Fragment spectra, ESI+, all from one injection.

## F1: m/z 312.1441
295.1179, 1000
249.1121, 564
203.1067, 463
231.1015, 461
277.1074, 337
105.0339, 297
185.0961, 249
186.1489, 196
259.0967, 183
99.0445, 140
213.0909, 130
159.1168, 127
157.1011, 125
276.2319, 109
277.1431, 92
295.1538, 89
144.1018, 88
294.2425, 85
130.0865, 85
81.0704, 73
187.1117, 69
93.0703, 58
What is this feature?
Likely formula C15H18O6 ([M+NH4]+, ion C15H22NO6+). It comes off at 5.1 min.
Peak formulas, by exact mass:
- 81.0704: C6H9+
- 93.0703: C7H9+
- 99.0445: C5H7O2+
- 105.0339: C7H5O+
- 157.1011: C12H13+
- 159.1168: C12H15+
- 185.0961: C13H13O+
- 187.1117: C13H15O+
- 203.1067: C13H15O2+
- 213.0909: C14H13O2+ (loss of CH9NO4)
- 231.1015: C14H15O3+ (loss of CH7NO3)
- 249.1121: C14H17O4+ (loss of CH5NO2)
- 259.0967: C15H15O4+ (loss of 2 H2O + NH3)
- 277.1074: C15H17O5+ (loss of H2O + NH3)
- 295.1179: C15H19O6+ (loss of NH3)

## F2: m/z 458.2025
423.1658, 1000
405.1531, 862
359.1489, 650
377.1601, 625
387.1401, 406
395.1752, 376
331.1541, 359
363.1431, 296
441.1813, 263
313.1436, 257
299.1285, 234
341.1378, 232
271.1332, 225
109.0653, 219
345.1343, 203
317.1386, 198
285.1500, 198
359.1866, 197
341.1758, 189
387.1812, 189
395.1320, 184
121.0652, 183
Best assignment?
Likely formula C21H28O10 ([M+NH4]+, ion C21H32NO10+). It comes off at 5.2 min.
Peak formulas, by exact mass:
- 109.0653: C7H9O+
- 121.0652: C8H9O+
- 285.1500: C18H21O3+
- 299.1285: C18H19O4+
- 313.1436: C19H21O4+
- 317.1386: C18H21O5+
- 331.1541: C19H23O5+
- 345.1343: C19H21O6+
- 377.1601: C20H25O7+ (loss of CH7NO3)
- 423.1658: C21H27O9+ (loss of H2O + NH3)

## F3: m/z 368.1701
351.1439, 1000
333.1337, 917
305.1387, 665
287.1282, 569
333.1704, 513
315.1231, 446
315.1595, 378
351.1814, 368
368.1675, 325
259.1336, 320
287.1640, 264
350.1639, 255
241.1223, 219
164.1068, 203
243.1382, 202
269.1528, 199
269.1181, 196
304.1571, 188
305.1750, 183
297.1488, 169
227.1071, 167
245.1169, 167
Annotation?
The ion is C18H26NO7+. It comes off at 5.3 min.
Peak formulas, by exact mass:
- 164.1068: C10H14NO+
- 227.1071: C15H15O2+
- 241.1223: C16H17O2+
- 243.1382: C16H19O2+
- 259.1336: C16H19O3+
- 269.1181: C17H17O3+ (loss of CH9NO4)
- 287.1282: C17H19O4+ (loss of CH7NO3)
- 305.1387: C17H21O5+ (loss of CH5NO2)
- 315.1231: C18H19O5+ (loss of 2 H2O + NH3)
- 333.1337: C18H21O6+ (loss of H2O + NH3)
- 351.1439: C18H23O7+ (loss of NH3)
- 368.1675: precursor

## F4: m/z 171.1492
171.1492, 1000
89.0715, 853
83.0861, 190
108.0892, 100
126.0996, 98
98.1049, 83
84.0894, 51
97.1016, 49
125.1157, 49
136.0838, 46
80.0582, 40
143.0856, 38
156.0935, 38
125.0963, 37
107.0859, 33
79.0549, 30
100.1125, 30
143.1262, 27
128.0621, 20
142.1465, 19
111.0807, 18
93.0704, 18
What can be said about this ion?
Likely formula C9H18N2O ([M+H]+, ion C9H19N2O+). It comes off at 5.4 min.
Peak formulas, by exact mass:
- 83.0861: C6H11+ (loss of C3H8N2O)
- 89.0715: C3H9N2O+ (loss of C6H10)
- 97.1016: C7H13+ (loss of C2H6N2O)
- 125.0963: C8H13O+ (loss of CH6N2)
- 171.1492: precursor

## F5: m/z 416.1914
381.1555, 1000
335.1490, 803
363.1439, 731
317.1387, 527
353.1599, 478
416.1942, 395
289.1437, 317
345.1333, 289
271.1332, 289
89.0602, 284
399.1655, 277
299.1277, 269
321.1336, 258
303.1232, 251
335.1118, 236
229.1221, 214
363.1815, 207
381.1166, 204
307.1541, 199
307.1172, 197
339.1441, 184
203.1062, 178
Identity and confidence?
Likely formula C19H26O9 ([M+NH4]+, ion C19H30NO9+). It comes off at 5.1 min.
Peak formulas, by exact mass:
- 89.0602: C4H9O2+
- 271.1332: C17H19O3+
- 289.1437: C17H21O4+
- 299.1277: C18H19O4+
- 303.1232: C17H19O5+
- 307.1541: C17H23O5+
- 317.1387: C18H21O5+ (loss of CH9NO4)
- 321.1336: C17H21O6+ (loss of C2H9NO3)
- 335.1490: C18H23O6+ (loss of CH7NO3)
- 339.1441: C17H23O7+ (loss of C2H7NO2)
- 353.1599: C18H25O7+ (loss of CH5NO2)
- 363.1439: C19H23O7+ (loss of 2 H2O + NH3)
- 381.1555: C19H25O8+ (loss of H2O + NH3)
- 399.1655: C19H27O9+ (loss of NH3)
- 416.1942: precursor

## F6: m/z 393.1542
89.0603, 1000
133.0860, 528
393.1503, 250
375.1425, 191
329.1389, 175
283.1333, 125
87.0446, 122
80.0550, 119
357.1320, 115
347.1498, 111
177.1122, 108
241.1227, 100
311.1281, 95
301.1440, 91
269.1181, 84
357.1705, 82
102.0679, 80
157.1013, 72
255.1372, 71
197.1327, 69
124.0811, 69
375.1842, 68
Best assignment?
The ion is C20H25O8+. It comes off at 5.0 min.
Peak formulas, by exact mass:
- 87.0446: C4H7O2+
- 89.0603: C4H9O2+
- 133.0860: C6H13O3+
- 157.1013: C12H13+
- 177.1122: C8H17O4+
- 197.1327: C15H17+
- 241.1227: C16H17O2+
- 269.1181: C17H17O3+
- 283.1333: C18H19O3+
- 301.1440: C18H21O4+ (loss of C2H4O4)
- 311.1281: C19H19O4+ (loss of CH6O4)
- 329.1389: C19H21O5+ (loss of CH2O2 + H2O)
- 347.1498: C19H23O6+ (loss of CH2O2)

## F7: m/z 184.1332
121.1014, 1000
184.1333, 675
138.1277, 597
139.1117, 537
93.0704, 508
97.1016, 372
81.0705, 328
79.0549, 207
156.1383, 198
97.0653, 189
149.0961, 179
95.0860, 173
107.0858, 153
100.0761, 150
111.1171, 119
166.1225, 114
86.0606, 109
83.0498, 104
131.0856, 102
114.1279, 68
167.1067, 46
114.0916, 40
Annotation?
Level 3: related to the [M+H-H2O]+ ion of Sebacic acid, O=C(O)CCCCCCCCC(=O)O, with +HN -O (-0.9840 Da). Ion formula C10H18NO2+. The formula is firmer than the structure. It comes off at 5.0 min.
Peak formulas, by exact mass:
- 79.0549: C6H7+
- 81.0705: C6H9+
- 83.0498: C5H7O+
- 93.0704: C7H9+ (loss of C3H9NO2)
- 95.0860: C7H11+ (loss of C3H7NO2)
- 97.0653: C6H9O+ (loss of C4H9NO)
- 97.1016: C7H13+ (loss of C3H5NO2)
- 107.0858: C8H11+ (loss of C2H7NO2)
- 111.1171: C8H15+ (loss of C2H3NO2)
- 121.1014: C9H13+ (loss of CH5NO2)
- 131.0856: C10H11+ (loss of 2 H2O + NH3)
- 138.1277: C9H16N+ (loss of CH2O2)
- 139.1117: C9H15O+ (loss of CH3NO)
- 149.0961: C10H13O+ (loss of H2O + NH3)
- 156.1383: C9H18NO+ (loss of CO)
- 166.1225: C10H16NO+ (loss of H2O)
- 167.1067: C10H15O2+ (loss of NH3)
- 184.1333: precursor

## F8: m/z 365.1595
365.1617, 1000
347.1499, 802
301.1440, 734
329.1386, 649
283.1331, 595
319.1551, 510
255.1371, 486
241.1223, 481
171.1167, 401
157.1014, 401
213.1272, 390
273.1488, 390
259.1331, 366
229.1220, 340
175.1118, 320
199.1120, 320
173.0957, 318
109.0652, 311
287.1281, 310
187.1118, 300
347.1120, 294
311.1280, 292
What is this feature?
The ion is C19H25O7+. It comes off at 5.0 min.
Peak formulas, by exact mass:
- 109.0652: C7H9O+
- 157.1014: C12H13+
- 171.1167: C13H15+
- 173.0957: C12H13O+
- 175.1118: C12H15O+
- 187.1118: C13H15O+
- 199.1120: C14H15O+
- 213.1272: C15H17O+
- 241.1223: C16H17O2+
- 259.1331: C16H19O3+
- 273.1488: C17H21O3+ (loss of C2H4O4)
- 283.1331: C18H19O3+ (loss of CH6O4)
- 287.1281: C17H19O4+ (loss of C2H6O3)
- 301.1440: C18H21O4+ (loss of CH2O2 + H2O)
- 311.1280: C19H19O4+ (loss of 3 H2O)
- 319.1551: C18H23O5+ (loss of CH2O2)
- 329.1386: C19H21O5+ (loss of 2 H2O)
- 347.1499: C19H23O6+ (loss of H2O)
- 365.1617: precursor

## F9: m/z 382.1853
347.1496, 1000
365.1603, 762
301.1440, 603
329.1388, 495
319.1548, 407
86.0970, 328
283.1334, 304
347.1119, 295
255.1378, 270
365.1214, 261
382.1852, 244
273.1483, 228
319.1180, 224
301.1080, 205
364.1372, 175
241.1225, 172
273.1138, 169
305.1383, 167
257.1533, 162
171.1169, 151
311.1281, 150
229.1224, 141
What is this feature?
The ion is C19H28NO7+. It comes off at 5.0 min.
Peak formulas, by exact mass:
- 171.1169: C13H15+
- 229.1224: C15H17O2+
- 241.1225: C16H17O2+
- 255.1378: C17H19O2+
- 273.1138: C16H17O4+
- 283.1334: C18H19O3+ (loss of CH9NO4)
- 301.1080: C17H17O5+ (loss of C2H11NO2)
- 301.1440: C18H21O4+ (loss of CH7NO3)
- 305.1383: C17H21O5+ (loss of C2H7NO2)
- 311.1281: C19H19O4+ (loss of H9NO3)
- 319.1180: C17H19O6+ (loss of C2H9NO)
- 319.1548: C18H23O5+ (loss of CH5NO2)
- 329.1388: C19H21O5+ (loss of 2 H2O + NH3)
- 347.1496: C19H23O6+ (loss of H2O + NH3)
- 365.1603: C19H25O7+ (loss of NH3)
- 382.1852: precursor

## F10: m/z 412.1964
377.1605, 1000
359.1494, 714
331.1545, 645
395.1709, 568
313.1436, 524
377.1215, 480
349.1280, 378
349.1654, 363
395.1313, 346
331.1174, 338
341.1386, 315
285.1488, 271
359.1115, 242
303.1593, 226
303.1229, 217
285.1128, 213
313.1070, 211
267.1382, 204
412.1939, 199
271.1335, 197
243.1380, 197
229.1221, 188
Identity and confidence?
Likely formula C20H26O8 ([M+NH4]+, ion C20H30NO8+). It comes off at 4.9 min.
Peak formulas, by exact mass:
- 229.1221: C15H17O2+
- 243.1380: C16H19O2+
- 267.1382: C18H19O2+
- 271.1335: C17H19O3+
- 285.1128: C17H17O4+
- 285.1488: C18H21O3+
- 303.1229: C17H19O5+
- 303.1593: C18H23O4+
- 313.1070: C18H17O5+ (loss of C2H13NO3)
- 313.1436: C19H21O4+ (loss of CH9NO4)
- 331.1545: C19H23O5+ (loss of CH7NO3)
- 341.1386: C20H21O5+ (loss of H9NO3)
- 349.1654: C19H25O6+ (loss of CH5NO2)
- 359.1494: C20H23O6+ (loss of 2 H2O + NH3)
- 377.1605: C20H25O7+ (loss of H2O + NH3)
- 395.1709: C20H27O8+ (loss of NH3)
- 412.1939: precursor

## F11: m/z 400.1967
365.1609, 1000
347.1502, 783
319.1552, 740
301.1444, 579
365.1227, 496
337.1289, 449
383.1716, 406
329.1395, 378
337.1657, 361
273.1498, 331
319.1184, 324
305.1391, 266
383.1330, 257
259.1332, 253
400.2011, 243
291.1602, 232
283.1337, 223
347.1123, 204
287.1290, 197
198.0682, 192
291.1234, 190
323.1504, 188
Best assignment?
Likely formula C19H26O8 ([M+NH4]+, ion C19H30NO8+). It comes off at 5.2 min.
Peak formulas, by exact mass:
- 198.0682: C13H10O2+•
- 259.1332: C16H19O3+
- 273.1498: C17H21O3+
- 283.1337: C18H19O3+
- 287.1290: C17H19O4+
- 291.1234: C16H19O5+
- 291.1602: C17H23O4+
- 301.1444: C18H21O4+ (loss of CH9NO4)
- 305.1391: C17H21O5+ (loss of C2H9NO3)
- 319.1184: C17H19O6+ (loss of C2H11NO2)
- 319.1552: C18H23O5+ (loss of CH7NO3)
- 323.1504: C17H23O6+ (loss of C2H7NO2)
- 329.1395: C19H21O5+ (loss of H9NO3)
- 337.1289: C17H21O7+ (loss of C2H9NO)
- 337.1657: C18H25O6+ (loss of CH5NO2)
- 347.1502: C19H23O6+ (loss of 2 H2O + NH3)
- 365.1609: C19H25O7+ (loss of H2O + NH3)
- 383.1716: C19H27O8+ (loss of NH3)
- 400.2011: precursor

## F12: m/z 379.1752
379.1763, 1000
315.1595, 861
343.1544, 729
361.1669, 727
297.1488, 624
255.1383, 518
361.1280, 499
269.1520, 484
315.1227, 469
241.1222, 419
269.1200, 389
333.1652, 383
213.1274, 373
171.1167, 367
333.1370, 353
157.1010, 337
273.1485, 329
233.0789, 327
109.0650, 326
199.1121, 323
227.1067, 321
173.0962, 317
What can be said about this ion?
Likely formula C20H26O7 ([M+H]+, ion C20H27O7+). It comes off at 5.4 min.
Peak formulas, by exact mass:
- 109.0650: C7H9O+
- 157.1010: C12H13+
- 171.1167: C13H15+
- 173.0962: C12H13O+
- 199.1121: C14H15O+
- 213.1274: C15H17O+
- 227.1067: C15H15O2+
- 241.1222: C16H17O2+
- 255.1383: C17H19O2+
- 273.1485: C17H21O3+
- 297.1488: C19H21O3+ (loss of CH6O4)
- 315.1227: C18H19O5+ (loss of C2H8O2)
- 315.1595: C19H23O4+ (loss of CH2O2 + H2O)
- 343.1544: C20H23O5+ (loss of 2 H2O)
- 379.1763: precursor

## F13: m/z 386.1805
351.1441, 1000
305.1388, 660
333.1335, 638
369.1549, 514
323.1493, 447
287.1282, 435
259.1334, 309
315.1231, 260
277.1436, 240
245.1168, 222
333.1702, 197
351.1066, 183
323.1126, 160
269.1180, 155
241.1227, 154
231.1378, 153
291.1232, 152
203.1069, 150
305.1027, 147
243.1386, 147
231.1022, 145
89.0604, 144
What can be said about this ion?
Likely formula C18H24O8 ([M+NH4]+, ion C18H28NO8+). It comes off at 4.8 min.
Peak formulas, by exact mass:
- 89.0604: C4H9O2+
- 203.1069: C13H15O2+
- 231.1378: C15H19O2+
- 241.1227: C16H17O2+
- 243.1386: C16H19O2+
- 259.1334: C16H19O3+
- 269.1180: C17H17O3+
- 277.1436: C16H21O4+
- 287.1282: C17H19O4+ (loss of CH9NO4)
- 291.1232: C16H19O5+ (loss of C2H9NO3)
- 305.1027: C16H17O6+ (loss of C2H11NO2)
- 305.1388: C17H21O5+ (loss of CH7NO3)
- 315.1231: C18H19O5+ (loss of H9NO3)
- 323.1126: C16H19O7+ (loss of C2H9NO)
- 323.1493: C17H23O6+ (loss of CH5NO2)
- 333.1335: C18H21O6+ (loss of 2 H2O + NH3)
- 351.1441: C18H23O7+ (loss of H2O + NH3)
- 369.1549: C18H25O8+ (loss of NH3)

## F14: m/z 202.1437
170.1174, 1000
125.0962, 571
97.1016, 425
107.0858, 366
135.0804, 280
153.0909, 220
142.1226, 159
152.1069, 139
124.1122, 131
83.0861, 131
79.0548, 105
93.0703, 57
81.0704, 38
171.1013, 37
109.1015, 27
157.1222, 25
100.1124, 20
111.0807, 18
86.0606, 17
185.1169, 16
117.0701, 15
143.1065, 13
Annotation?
Likely formula C10H19NO3 ([M+H]+, ion C10H20NO3+). Class: Fatty Acyls. It comes off at 5.4 min.
Peak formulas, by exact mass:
- 79.0548: C6H7+
- 83.0861: C6H11+
- 93.0703: C7H9+
- 97.1016: C7H13+
- 107.0858: C8H11+ (loss of C2H9NO3)
- 124.1122: C8H14N+ (loss of C2H6O3)
- 125.0962: C8H13O+ (loss of C2H7NO2)
- 135.0804: C9H11O+ (loss of CH9NO2)
- 142.1226: C8H16NO+ (loss of C2H4O2)
- 152.1069: C9H14NO+ (loss of CH6O2)
- 153.0909: C9H13O2+ (loss of CH7NO)
- 170.1174: C9H16NO2+ (loss of CH4O)
Chance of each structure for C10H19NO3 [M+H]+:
- methyl 9-amino-9-oxononanoate, COC(=O)CCCCCCCC(N)=O 0.42
- 10-amino-10-oxodecanoic acid, NC(=O)CCCCCCCCC(=O)O 0.03
- 8-amino-3,6-dimethyl-8-oxooctanoic acid, CC(CCC(C)CC(=O)O)CC(N)=O 0.03
- something else 0.52

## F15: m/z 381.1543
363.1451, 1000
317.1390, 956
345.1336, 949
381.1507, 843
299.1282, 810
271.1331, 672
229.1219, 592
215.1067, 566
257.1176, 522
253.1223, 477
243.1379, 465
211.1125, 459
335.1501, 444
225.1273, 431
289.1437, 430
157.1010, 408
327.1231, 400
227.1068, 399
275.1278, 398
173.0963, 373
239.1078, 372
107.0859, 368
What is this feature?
No confident match or formula. It comes off at 4.7 min.

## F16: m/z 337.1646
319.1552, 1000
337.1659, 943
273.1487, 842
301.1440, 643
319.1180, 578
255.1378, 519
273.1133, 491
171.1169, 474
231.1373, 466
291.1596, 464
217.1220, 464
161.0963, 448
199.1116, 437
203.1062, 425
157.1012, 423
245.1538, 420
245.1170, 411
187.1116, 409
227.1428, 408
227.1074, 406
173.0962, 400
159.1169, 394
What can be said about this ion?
Likely formula C18H24O6 ([M+H]+, ion C18H25O6+). It comes off at 5.2 min.
Peak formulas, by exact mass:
- 157.1012: C12H13+
- 159.1169: C12H15+
- 161.0963: C11H13O+
- 171.1169: C13H15+
- 173.0962: C12H13O+
- 187.1116: C13H15O+
- 199.1116: C14H15O+
- 217.1220: C14H17O2+
- 227.1074: C15H15O2+
- 227.1428: C16H19O+
- 245.1170: C15H17O3+ (loss of C3H8O3)
- 245.1538: C16H21O2+ (loss of C2H4O4)
- 255.1378: C17H19O2+ (loss of CH6O4)
- 273.1133: C16H17O4+ (loss of C2H8O2)
- 273.1487: C17H21O3+ (loss of CH2O2 + H2O)
- 291.1596: C17H23O4+ (loss of CH2O2)
- 301.1440: C18H21O4+ (loss of 2 H2O)
- 319.1552: C18H23O5+ (loss of H2O)
- 337.1659: precursor

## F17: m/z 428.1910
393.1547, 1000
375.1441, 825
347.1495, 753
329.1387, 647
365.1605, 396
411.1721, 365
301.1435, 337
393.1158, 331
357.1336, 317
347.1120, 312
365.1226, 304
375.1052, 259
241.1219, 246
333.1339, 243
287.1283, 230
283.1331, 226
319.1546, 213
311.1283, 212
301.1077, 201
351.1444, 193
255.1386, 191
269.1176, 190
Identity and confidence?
Likely formula C20H26O9 ([M+NH4]+, ion C20H30NO9+). It comes off at 4.7 min.
Peak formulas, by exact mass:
- 255.1386: C17H19O2+
- 269.1176: C17H17O3+
- 283.1331: C18H19O3+
- 287.1283: C17H19O4+
- 301.1077: C17H17O5+
- 301.1435: C18H21O4+
- 311.1283: C19H19O4+
- 319.1546: C18H23O5+
- 329.1387: C19H21O5+ (loss of CH9NO4)
- 333.1339: C18H21O6+ (loss of C2H9NO3)
- 347.1495: C19H23O6+ (loss of CH7NO3)
- 351.1444: C18H23O7+ (loss of C2H7NO2)
- 357.1336: C20H21O6+ (loss of H9NO3)
- 365.1605: C19H25O7+ (loss of CH5NO2)
- 375.1441: C20H23O7+ (loss of 2 H2O + NH3)
- 393.1547: C20H25O8+ (loss of H2O + NH3)

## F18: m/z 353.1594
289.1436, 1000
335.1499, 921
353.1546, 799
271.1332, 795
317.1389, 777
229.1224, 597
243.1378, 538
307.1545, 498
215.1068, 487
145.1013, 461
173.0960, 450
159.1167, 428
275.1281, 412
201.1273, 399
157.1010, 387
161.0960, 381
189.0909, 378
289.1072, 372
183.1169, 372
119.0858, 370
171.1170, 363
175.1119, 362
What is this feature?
Unknown. It comes off at 5.2 min.

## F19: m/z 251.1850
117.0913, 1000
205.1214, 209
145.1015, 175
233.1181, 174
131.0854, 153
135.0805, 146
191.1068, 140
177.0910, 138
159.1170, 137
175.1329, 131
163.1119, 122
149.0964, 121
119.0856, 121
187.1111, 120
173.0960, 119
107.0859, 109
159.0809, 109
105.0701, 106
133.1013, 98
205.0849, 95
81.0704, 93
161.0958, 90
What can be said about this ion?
Likely formula C12H26O5 ([M+H]+, ion C12H27O5+). It comes off at 4.6 min.
Peak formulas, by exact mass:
- 81.0704: C6H9+
- 105.0701: C8H9+
- 107.0859: C8H11+
- 117.0913: C6H13O2+
- 119.0856: C9H11+
- 131.0854: C10H11+
- 133.1013: C10H13+
- 135.0805: C9H11O+
- 149.0964: C10H13O+
- 163.1119: C11H15O+ (loss of CH12O4)
- 175.1329: C9H19O3+ (loss of C3H8O2)

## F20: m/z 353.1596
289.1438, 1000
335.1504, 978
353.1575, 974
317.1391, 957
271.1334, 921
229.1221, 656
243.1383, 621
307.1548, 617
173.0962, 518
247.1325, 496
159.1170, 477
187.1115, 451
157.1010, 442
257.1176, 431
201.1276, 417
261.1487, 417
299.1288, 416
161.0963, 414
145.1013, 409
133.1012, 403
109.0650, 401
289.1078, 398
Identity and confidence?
Unassigned. It comes off at 5.1 min.

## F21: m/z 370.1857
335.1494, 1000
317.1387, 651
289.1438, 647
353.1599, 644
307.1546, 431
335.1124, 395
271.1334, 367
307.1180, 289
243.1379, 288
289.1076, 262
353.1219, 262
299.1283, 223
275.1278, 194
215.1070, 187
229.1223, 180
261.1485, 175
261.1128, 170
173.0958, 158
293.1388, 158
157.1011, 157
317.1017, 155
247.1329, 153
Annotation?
Likely formula C18H24O7 ([M+NH4]+, ion C18H28NO7+). It comes off at 5.1 min.
Peak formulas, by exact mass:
- 157.1011: C12H13+
- 173.0958: C12H13O+
- 229.1223: C15H17O2+
- 243.1379: C16H19O2+
- 247.1329: C15H19O3+
- 261.1128: C15H17O4+
- 261.1485: C16H21O3+
- 271.1334: C17H19O3+ (loss of CH9NO4)
- 275.1278: C16H19O4+ (loss of C2H9NO3)
- 289.1076: C16H17O5+ (loss of C2H11NO2)
- 289.1438: C17H21O4+ (loss of CH7NO3)
- 293.1388: C16H21O5+ (loss of C2H7NO2)
- 299.1283: C18H19O4+ (loss of H9NO3)
- 307.1180: C16H19O6+ (loss of C2H9NO)
- 307.1546: C17H23O5+ (loss of CH5NO2)
- 317.1387: C18H21O5+ (loss of 2 H2O + NH3)
- 335.1494: C18H23O6+ (loss of H2O + NH3)
- 353.1599: C18H25O7+ (loss of NH3)

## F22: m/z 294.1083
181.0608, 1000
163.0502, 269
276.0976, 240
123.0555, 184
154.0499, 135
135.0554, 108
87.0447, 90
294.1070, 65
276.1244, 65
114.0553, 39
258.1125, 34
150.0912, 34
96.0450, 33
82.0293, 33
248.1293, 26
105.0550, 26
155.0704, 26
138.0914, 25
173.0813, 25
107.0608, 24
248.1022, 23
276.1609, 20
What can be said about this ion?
The ion is C13H16N3O5+. It comes off at 4.9 min.
Peak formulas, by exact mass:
- 87.0447: C4H7O2+
- 123.0555: C6H7N2O+
- 135.0554: C7H7N2O+
- 154.0499: C7H8NO3+
- 163.0502: C8H7N2O2+
- 181.0608: C8H9N2O3+
- 294.1070: precursor

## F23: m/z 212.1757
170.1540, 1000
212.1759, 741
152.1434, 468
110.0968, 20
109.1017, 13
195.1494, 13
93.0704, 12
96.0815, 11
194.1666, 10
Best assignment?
Likely formula C11H21N3O ([M+H]+, ion C11H22N3O+). It comes off at 5.4 min.
Peak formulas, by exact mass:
- 152.1434: C10H18N+ (loss of CH4N2O)
- 170.1540: C10H20NO+ (loss of CH2N2)
- 212.1759: precursor

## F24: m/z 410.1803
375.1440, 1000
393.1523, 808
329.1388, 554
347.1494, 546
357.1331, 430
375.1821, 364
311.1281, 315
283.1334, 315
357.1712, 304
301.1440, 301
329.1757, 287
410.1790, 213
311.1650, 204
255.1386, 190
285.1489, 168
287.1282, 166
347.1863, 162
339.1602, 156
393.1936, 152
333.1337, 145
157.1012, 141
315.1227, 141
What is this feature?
Likely formula C20H24O8 ([M+NH4]+, ion C20H28NO8+). It comes off at 5.4 min.
Peak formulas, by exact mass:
- 157.1012: C12H13+
- 255.1386: C17H19O2+
- 283.1334: C18H19O3+
- 285.1489: C18H21O3+
- 287.1282: C17H19O4+
- 301.1440: C18H21O4+
- 311.1281: C19H19O4+ (loss of CH9NO4)
- 315.1227: C18H19O5+ (loss of C2H9NO3)
- 329.1388: C19H21O5+ (loss of CH7NO3)
- 333.1337: C18H21O6+ (loss of C2H7NO2)
- 347.1494: C19H23O6+ (loss of CH5NO2)
- 375.1440: C20H23O7+ (loss of H2O + NH3)
- 410.1790: precursor

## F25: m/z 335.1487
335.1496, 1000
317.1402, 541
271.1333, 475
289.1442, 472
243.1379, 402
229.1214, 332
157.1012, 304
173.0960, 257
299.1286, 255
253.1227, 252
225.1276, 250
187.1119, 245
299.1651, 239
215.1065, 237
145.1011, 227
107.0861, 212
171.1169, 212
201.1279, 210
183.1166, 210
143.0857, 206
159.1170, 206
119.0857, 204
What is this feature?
The ion is C18H23O6+. It comes off at 5.0 min.
Peak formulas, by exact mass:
- 107.0861: C8H11+
- 119.0857: C9H11+
- 143.0857: C11H11+
- 145.1011: C11H13+
- 157.1012: C12H13+
- 159.1170: C12H15+
- 171.1169: C13H15+
- 173.0960: C12H13O+
- 183.1166: C14H15+
- 187.1119: C13H15O+
- 201.1279: C14H17O+
- 215.1065: C14H15O2+
- 225.1276: C16H17O+
- 243.1379: C16H19O2+ (loss of C2H4O4)
- 253.1227: C17H17O2+ (loss of CH6O4)
- 271.1333: C17H19O3+ (loss of CH2O2 + H2O)
- 289.1442: C17H21O4+ (loss of CH2O2)
- 299.1286: C18H19O4+ (loss of 2 H2O)
- 317.1402: C18H21O5+ (loss of H2O)
- 335.1496: precursor

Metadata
Source given for the study: environmental samples
Instrument: Q Exactive
Preparation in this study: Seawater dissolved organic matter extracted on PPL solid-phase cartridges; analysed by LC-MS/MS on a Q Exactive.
Setting: coastal survey (MBHUI)
Material: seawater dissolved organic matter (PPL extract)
Extract: PPL solid phase extraction
Data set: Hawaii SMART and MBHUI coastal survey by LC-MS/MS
